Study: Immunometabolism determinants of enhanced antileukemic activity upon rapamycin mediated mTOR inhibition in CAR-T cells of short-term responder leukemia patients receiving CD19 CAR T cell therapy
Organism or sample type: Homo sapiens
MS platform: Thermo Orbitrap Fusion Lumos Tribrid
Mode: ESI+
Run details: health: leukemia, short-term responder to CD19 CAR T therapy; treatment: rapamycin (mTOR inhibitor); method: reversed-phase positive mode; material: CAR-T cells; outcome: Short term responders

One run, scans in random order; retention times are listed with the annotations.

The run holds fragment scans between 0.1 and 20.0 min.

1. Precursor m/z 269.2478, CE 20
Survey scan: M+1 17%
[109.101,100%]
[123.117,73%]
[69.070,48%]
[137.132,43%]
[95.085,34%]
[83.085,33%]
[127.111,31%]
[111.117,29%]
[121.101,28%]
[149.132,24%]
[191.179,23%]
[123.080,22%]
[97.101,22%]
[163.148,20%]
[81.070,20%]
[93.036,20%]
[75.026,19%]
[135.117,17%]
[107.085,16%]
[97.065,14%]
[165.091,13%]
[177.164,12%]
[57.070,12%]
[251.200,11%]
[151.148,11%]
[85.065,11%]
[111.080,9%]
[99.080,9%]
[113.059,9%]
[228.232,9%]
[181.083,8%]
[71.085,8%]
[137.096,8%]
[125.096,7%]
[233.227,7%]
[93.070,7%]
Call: C17H33O2+; most likely C17H32O2 as [M+H]+. No structure assigned. Estimated probability 0.84. It comes off at 869 s.
Structure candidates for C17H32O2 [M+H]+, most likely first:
CC(O)CC1C(C)(O)CCC2C(C)(C)CCCC21C (0.16)
not listed (0.84)
Peak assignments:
233.227 C17H29+ (2 H2O lost)
191.179 C14H23+ (C3H10O2 lost)
151.148 C11H19+
137.132 C10H17+
137.096 C9H13O+
135.117 C10H15+
127.111 C8H15O+
125.096 C8H13O+
123.117 C9H15+
123.080 C8H11O+
121.101 C9H13+
113.059 C6H9O2+
111.117 C8H15+
111.080 C7H11O+
109.101 C8H13+
107.085 C8H11+
99.080 C6H11O+
97.101 C7H13+
97.065 C6H9O+
95.085 C7H11+
93.070 C7H9+
85.065 C5H9O+
83.085 C6H11+
81.070 C6H9+
71.085 C5H11+
69.070 C5H9+
57.070 C4H9+

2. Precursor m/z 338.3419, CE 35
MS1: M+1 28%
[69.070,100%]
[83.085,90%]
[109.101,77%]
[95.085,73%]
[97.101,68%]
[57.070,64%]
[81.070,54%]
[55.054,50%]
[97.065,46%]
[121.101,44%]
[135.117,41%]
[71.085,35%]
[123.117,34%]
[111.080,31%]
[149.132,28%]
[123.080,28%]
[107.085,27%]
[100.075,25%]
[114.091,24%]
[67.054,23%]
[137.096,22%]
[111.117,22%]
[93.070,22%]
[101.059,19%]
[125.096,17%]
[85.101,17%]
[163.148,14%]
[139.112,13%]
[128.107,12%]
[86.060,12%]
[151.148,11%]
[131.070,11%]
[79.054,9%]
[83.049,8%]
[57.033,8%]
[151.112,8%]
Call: C22H44NO+; most likely C22H43NO as [M+H]+. No structure assigned. Estimated probability 0.94. It comes off at 896 s.
Peak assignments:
163.148 C12H19+
151.148 C11H19+
151.112 C10H15O+
149.132 C11H17+
139.112 C9H15O+
137.096 C9H13O+
135.117 C10H15+
128.107 C7H14NO+
125.096 C8H13O+
123.117 C9H15+
123.080 C8H11O+
121.101 C9H13+
114.091 C6H12NO+
111.117 C8H15+
111.080 C7H11O+
109.101 C8H13+
107.085 C8H11+
100.075 C5H10NO+
97.101 C7H13+
97.065 C6H9O+
95.085 C7H11+
93.070 C7H9+
86.060 C4H8NO+
85.101 C6H13+
83.085 C6H11+
83.049 C5H7O+
81.070 C6H9+
79.054 C6H7+
71.085 C5H11+
69.070 C5H9+
67.054 C5H7+
57.070 C4H9+
57.033 C3H5O+
55.054 C4H7+

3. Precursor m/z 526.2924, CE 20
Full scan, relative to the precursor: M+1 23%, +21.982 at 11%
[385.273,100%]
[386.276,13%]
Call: [M+H]+ of LPE 22:6, C27H44NO7P (rule-based lipid annotation). It comes off at 840 s.
Peak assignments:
385.273 C25H37O3+

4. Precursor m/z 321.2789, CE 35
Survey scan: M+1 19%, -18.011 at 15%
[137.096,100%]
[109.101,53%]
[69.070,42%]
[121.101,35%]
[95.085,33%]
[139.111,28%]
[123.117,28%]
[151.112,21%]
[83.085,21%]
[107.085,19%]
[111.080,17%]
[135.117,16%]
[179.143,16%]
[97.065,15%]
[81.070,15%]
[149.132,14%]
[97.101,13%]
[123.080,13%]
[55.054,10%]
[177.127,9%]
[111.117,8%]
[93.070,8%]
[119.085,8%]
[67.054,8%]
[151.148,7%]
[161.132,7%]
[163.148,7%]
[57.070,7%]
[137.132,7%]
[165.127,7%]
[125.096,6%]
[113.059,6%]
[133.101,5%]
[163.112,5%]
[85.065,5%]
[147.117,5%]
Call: Composition C21H37O2+; not identified further. Estimated probability 0.99. It comes off at 891 s.
Peak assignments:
179.143 C12H19O+
177.127 C12H17O+
165.127 C11H17O+
163.148 C12H19+
163.112 C11H15O+
161.132 C12H17+
151.148 C11H19+
151.112 C10H15O+
149.132 C11H17+
147.117 C11H15+
139.111 C9H15O+
137.132 C10H17+
137.096 C9H13O+
135.117 C10H15+
133.101 C10H13+
125.096 C8H13O+
123.117 C9H15+
123.080 C8H11O+
121.101 C9H13+
119.085 C9H11+
113.059 C6H9O2+
111.117 C8H15+
111.080 C7H11O+
109.101 C8H13+
107.085 C8H11+
97.101 C7H13+
97.065 C6H9O+
95.085 C7H11+
93.070 C7H9+
85.065 C5H9O+
83.085 C6H11+
81.070 C6H9+
69.070 C5H9+
67.054 C5H7+
57.070 C4H9+
55.054 C4H7+

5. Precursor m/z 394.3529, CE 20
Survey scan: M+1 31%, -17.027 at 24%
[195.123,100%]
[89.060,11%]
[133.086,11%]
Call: C21H48NO5+; most likely C21H44O5 as [M+NH4]+. No structure assigned. Estimated probability 0.96. It comes off at 922 s.
Structure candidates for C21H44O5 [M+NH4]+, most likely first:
2-[2-[2-(2-tridecoxyethoxy)ethoxy]ethoxy]ethanol, CCCCCCCCCCCCCOCCOCCOCCOCCO (0.43)
2-[2-[2-(2-tridecan-7-yloxyethoxy)ethoxy]ethoxy]ethanol, CCCCCCC(CCCCCC)OCCOCCOCCOCCO (0.03)
CCCCCCCCCCCC(C)OCCOCCOCCOCCO (in silico) (0.03)
not listed (0.51)
Peak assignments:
195.123 C8H19O5+

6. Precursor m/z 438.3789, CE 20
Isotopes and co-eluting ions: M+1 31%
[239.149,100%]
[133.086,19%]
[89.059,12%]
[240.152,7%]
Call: C23H52NO6+; most likely C23H48O6 as [M+NH4]+. No structure assigned. Class: Organooxygen compounds. Estimated probability 0.94. It comes off at 921 s.
Structure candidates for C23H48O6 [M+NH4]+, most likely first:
2-[2-[2-[2-(2-tridecoxyethoxy)ethoxy]ethoxy]ethoxy]ethanol, CCCCCCCCCCCCCOCCOCCOCCOCCOCCO (0.16)
CCCCCCCCCCCC(C)OCCOCCOCCOCCOCCO (in silico) (0.12)
not listed (0.72)
Peak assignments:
239.149 C10H23O6+

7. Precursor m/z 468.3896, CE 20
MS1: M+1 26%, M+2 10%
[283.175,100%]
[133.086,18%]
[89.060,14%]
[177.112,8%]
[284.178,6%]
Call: C24H54NO7+; most likely C24H50O7 as [M+NH4]+. No structure assigned. Estimated probability 0.96. It comes off at 901 s.
Structure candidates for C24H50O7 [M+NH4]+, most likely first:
Hexaethylene glycol monododecyl ether, CCCCCCCCCCCCOCCOCCOCCOCCOCCOCCO (0.45)
CCCCCCCCCCC(C)OCCOCCOCCOCCOCCOCCO (in silico) (0.04)
CCCCCCCC(CCCC)OCCOCCOCCOCCOCCOCCO (0.03)
not listed (0.48)
Peak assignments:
283.175 C12H27O7+

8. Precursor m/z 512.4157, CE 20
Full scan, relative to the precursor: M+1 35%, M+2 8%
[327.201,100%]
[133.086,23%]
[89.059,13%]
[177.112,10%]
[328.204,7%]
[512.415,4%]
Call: C26H58NO8+; most likely C26H54O8 as [M+NH4]+. No structure assigned. Estimated probability 0.96. It comes off at 899 s.
Structure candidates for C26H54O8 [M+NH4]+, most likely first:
Dodecylheptaglycol, CCCCCCCCCCCCOCCOCCOCCOCCOCCOCCOCCO (0.18)
CCCCCCCCCCC(C)OCCOCCOCCOCCOCCOCCOCCO (in silico) (0.07)
CCCCCCCC(CCCC)OCCOCCOCCOCCOCCOCCOCCO (0.06)
not listed (0.69)
Peak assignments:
512.415 C26H58NO8+ (precursor)
327.201 C14H31O8+
177.112 C8H17O4+
133.086 C6H13O3+
89.059 C4H9O2+

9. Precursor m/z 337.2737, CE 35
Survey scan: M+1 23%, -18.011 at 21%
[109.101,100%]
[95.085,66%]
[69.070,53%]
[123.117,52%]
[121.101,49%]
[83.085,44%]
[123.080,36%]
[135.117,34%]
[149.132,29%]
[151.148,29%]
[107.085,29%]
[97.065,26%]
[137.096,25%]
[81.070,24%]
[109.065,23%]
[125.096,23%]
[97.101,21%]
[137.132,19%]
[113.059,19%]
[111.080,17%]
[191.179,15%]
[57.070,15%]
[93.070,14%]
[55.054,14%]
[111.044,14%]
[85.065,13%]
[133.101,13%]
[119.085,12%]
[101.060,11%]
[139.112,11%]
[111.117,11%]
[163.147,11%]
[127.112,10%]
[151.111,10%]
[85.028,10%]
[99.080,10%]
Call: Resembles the [M+H-H2O]+ spectrum of FA 18:2;O (m/z 279.2319); the precursor differs by +C3H6O. Ion formula C21H37O3+. Treat the relationship as a lead only. It comes off at 882 s.
Peak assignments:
163.147 C12H19+
151.111 C10H15O+
149.132 C11H17+
139.112 C9H15O+
137.132 C10H17+
137.096 C9H13O+
135.117 C10H15+
133.101 C10H13+
127.112 C8H15O+
125.096 C8H13O+
123.117 C9H15+
121.101 C9H13+
119.085 C9H11+
113.059 C6H9O2+
111.117 C8H15+
111.080 C7H11O+
109.101 C8H13+
107.085 C8H11+
99.080 C6H11O+
97.101 C7H13+
97.065 C6H9O+
95.085 C7H11+
93.070 C7H9+
83.085 C6H11+
81.070 C6H9+
69.070 C5H9+
57.070 C4H9+
55.054 C4H7+

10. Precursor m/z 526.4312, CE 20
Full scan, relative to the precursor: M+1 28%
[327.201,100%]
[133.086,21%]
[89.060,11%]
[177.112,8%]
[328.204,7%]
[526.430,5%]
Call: C27H60NO8+; most likely C27H56O8 as [M+NH4]+. No structure assigned. Class: Organooxygen compounds. Estimated probability 0.91. It comes off at 919 s.
Peak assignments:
526.430 C27H60NO8+ (precursor)
327.201 C14H31O8+

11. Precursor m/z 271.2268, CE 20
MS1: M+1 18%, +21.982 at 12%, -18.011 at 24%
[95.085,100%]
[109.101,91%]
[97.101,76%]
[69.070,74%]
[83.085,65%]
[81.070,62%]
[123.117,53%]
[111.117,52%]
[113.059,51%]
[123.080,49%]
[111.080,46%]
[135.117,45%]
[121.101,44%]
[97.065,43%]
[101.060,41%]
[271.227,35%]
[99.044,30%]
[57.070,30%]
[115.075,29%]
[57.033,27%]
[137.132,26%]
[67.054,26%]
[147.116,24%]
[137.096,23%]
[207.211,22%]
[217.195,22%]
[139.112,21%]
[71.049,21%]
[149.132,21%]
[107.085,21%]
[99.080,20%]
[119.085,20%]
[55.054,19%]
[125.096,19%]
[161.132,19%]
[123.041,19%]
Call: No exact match. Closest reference: FA 16:1 ([M+H-H2O]+ 237.2213), shifted by +34.0055 (+H2O2). Ion formula C16H31O3+. Treat the relationship as a lead only. It comes off at 850 s.
Peak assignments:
271.227 C16H31O3+ (precursor)
149.132 C11H17+
139.112 C9H15O+
137.132 C10H17+
135.117 C10H15+
125.096 C8H13O+
123.117 C9H15+
121.101 C9H13+
115.075 C6H11O2+
113.059 C6H9O2+
111.117 C8H15+
111.080 C7H11O+
109.101 C8H13+
107.085 C8H11+
101.060 C5H9O2+
99.080 C6H11O+
97.101 C7H13+
97.065 C6H9O+
95.085 C7H11+
83.085 C6H11+
81.070 C6H9+
71.049 C4H7O+
69.070 C5H9+
67.054 C5H7+
57.070 C4H9+
57.033 C3H5O+
55.054 C4H7+

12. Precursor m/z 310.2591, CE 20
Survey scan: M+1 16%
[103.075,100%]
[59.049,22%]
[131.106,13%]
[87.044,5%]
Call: C15H36NO5+; most likely C15H32O5 as [M+NH4]+. No structure assigned. Class: Organooxygen compounds. Estimated probability 0.97. It comes off at 833 s.
Structure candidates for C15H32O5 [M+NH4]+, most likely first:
CCCCOCCOCCOCOCCOCCCC (in silico) (0.19)
not listed (0.81)
Peak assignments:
131.106 C7H15O2+
103.075 C5H11O2+
87.044 C4H7O2+
59.049 C3H7O+

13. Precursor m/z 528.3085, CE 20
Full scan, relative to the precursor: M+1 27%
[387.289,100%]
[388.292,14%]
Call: Fragments are those of a lysophosphatidylethanolamine. Mass fits LPE 22:5, C27H46NO7P, as [M+H]+. It comes off at 852 s.
Peak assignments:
387.289 C25H39O3+

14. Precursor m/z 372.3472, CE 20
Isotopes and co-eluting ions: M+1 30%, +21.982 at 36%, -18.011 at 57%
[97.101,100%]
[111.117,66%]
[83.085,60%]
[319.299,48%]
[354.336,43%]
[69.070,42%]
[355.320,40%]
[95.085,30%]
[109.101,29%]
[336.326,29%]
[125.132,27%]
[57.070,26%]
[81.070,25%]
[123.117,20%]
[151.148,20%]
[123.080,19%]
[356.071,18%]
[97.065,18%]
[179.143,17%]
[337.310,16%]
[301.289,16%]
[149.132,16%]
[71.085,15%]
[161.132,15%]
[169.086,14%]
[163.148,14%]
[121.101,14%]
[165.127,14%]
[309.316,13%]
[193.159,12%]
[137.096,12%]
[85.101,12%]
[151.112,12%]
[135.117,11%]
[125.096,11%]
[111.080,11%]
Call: Composition C22H46NO3+; not identified further. Estimated probability 1.00. It comes off at 871 s.
Peak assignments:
355.320 C22H43O3+ (NH3 lost)
354.336 C22H44NO2+ (H2O lost)
337.310 C22H41O2+ (H2O + NH3 lost)
336.326 C22H42NO+ (2 H2O lost)
319.299 C22H39O+ (2 H2O + NH3 lost)
309.316 C21H41O+ (CH5NO2 lost)
301.289 C22H37+ (H9NO3 lost)
193.159 C13H21O+
179.143 C12H19O+
165.127 C11H17O+
163.148 C12H19+
161.132 C12H17+
151.148 C11H19+
151.112 C10H15O+
149.132 C11H17+
137.096 C9H13O+
135.117 C10H15+
125.132 C9H17+
125.096 C8H13O+
123.117 C9H15+
123.080 C8H11O+
121.101 C9H13+
111.117 C8H15+
111.080 C7H11O+
109.101 C8H13+
97.101 C7H13+
97.065 C6H9O+
95.085 C7H11+
85.101 C6H13+
83.085 C6H11+
81.070 C6H9+
71.085 C5H11+
69.070 C5H9+
57.070 C4H9+

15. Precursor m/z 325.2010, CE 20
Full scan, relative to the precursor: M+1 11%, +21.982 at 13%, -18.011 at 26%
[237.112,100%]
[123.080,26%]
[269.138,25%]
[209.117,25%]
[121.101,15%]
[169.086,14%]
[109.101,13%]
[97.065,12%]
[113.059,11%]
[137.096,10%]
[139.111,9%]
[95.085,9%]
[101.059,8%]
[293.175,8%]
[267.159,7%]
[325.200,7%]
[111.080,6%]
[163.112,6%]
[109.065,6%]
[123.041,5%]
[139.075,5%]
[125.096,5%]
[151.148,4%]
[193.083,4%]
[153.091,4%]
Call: Ion formula probably C18H29O5+. Estimated probability 0.78. It comes off at 838 s.
Peak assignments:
325.200 C18H29O5+ (precursor)
269.138 C14H21O5+ (C4H8 lost)
267.159 C15H23O4+ (C3H6O lost)
237.112 C13H17O4+ (C5H12O lost)
209.117 C12H17O3+
169.086 C9H13O3+
163.112 C11H15O+
153.091 C9H13O2+
151.148 C11H19+
139.111 C9H15O+
139.075 C8H11O2+
137.096 C9H13O+
125.096 C8H13O+
123.080 C8H11O+
121.101 C9H13+
113.059 C6H9O2+
111.080 C7H11O+
109.101 C8H13+
109.065 C7H9O+
101.059 C5H9O2+
97.065 C6H9O+
95.085 C7H11+

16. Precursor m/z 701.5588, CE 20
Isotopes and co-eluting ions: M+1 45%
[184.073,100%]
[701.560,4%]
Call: [M+H]+ of SM 34:2;O2, C39H77N2O6P. Estimated probability 0.93. It comes off at 879 s.
Peak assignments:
701.560 C39H78N2O6P+ (precursor)
184.073 C5H15NO4P+

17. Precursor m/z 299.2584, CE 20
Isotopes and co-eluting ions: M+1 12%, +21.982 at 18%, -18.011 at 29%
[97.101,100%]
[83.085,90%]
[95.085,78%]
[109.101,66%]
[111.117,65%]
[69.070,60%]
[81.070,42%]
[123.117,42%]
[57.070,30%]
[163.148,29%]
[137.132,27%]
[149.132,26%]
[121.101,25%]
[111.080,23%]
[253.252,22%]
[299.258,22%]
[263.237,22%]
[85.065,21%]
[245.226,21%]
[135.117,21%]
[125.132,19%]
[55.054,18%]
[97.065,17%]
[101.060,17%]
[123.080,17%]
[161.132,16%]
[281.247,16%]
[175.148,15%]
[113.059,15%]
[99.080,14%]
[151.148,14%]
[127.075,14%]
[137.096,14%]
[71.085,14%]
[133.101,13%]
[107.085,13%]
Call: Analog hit: FA 18:2 | [M+H]+ | delta +18.0106 | +H2O. Ion formula C18H35O3+. Suggests water added: a hydrated form, or a less dehydrated ion of the same compound. The link is tentative. It comes off at 886 s.
Peak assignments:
299.258 C18H35O3+ (precursor)
281.247 C18H33O2+ (H2O lost)
263.237 C18H31O+ (2 H2O lost)
245.226 C18H29+ (3 H2O lost)
163.148 C12H19+
161.132 C12H17+
151.148 C11H19+
149.132 C11H17+
137.132 C10H17+
137.096 C9H13O+
135.117 C10H15+
133.101 C10H13+
125.132 C9H17+
123.117 C9H15+
123.080 C8H11O+
121.101 C9H13+
111.117 C8H15+
111.080 C7H11O+
109.101 C8H13+
107.085 C8H11+
99.080 C6H11O+
97.101 C7H13+
97.065 C6H9O+
95.085 C7H11+
85.065 C5H9O+
83.085 C6H11+
81.070 C6H9+
71.085 C5H11+
69.070 C5H9+
57.070 C4H9+
